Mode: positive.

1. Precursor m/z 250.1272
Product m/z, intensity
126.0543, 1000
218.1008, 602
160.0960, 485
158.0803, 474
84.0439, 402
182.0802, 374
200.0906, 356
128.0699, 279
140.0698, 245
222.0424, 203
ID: C10H20NO6+; most likely C10H19NO6 as [M+H]+. No structure assigned. Class: Organooxygen compounds. tR 1.6 min.
Peak assignments: 84.0439 C4H6NO+ loss of C6H14O5; 126.0543 C6H8NO2+ loss of C4H12O4; 128.0699 C6H10NO2+ loss of C4H10O4; 140.0698 C7H10NO2+ loss of C3H10O4; 158.0803 C7H12NO3+ loss of C3H8O3; 160.0960 C7H14NO3+ loss of C3H6O3; 182.0802 C9H12NO3+ loss of CH8O3; 200.0906 C9H14NO4+ loss of CH6O2; 218.1008 C9H16NO5+ loss of CH4O

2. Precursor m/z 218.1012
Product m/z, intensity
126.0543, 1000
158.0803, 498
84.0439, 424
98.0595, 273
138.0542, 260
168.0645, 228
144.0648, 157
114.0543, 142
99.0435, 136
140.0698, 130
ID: Composition C9H16NO5+; not identified further. May be an in-source fragment of scan 1. tR 1.6 min.
Peak assignments: 84.0439 C4H6NO+ loss of C5H10O4; 98.0595 C5H8NO+ loss of C4H8O4; 99.0435 C5H7O2+ loss of C4H9NO3; 114.0543 C5H8NO2+ loss of C4H8O3; 126.0543 C6H8NO2+ loss of C3H8O3; 138.0542 C7H8NO2+ loss of C2H8O3; 140.0698 C7H10NO2+ loss of C2H6O3; 144.0648 C6H10NO3+ loss of C3H6O2; 158.0803 C7H12NO3+ loss of C2H4O2; 168.0645 C8H10NO3+ loss of CH6O2

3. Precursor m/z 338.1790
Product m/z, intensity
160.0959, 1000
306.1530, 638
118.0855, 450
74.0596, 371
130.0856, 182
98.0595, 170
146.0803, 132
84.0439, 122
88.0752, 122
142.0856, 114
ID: Composition C14H28NO8+; not identified further. tR 1.6 min.
Peak assignments: 74.0596 C3H8NO+; 84.0439 C4H6NO+; 88.0752 C4H10NO+; 98.0595 C5H8NO+; 118.0855 C5H12NO2+; 130.0856 C6H12NO2+; 142.0856 C7H12NO2+ loss of C7H16O6; 146.0803 C6H12NO3+ loss of C8H16O5; 160.0959 C7H14NO3+ loss of C7H14O5; 306.1530 C13H24NO7+ loss of CH4O

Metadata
Listed for the study as a whole: environmental samples, Synechococcus
Acquired on: Q Exactive Plus
Preparation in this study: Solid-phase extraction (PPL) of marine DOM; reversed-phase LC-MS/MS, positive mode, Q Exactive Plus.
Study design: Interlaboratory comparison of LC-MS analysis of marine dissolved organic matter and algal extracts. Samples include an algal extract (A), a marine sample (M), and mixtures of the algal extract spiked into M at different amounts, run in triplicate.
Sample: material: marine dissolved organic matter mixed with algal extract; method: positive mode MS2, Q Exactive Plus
Dataset: DOM Inter-Laboratory-LCMS-2021-Lab030
MassIVE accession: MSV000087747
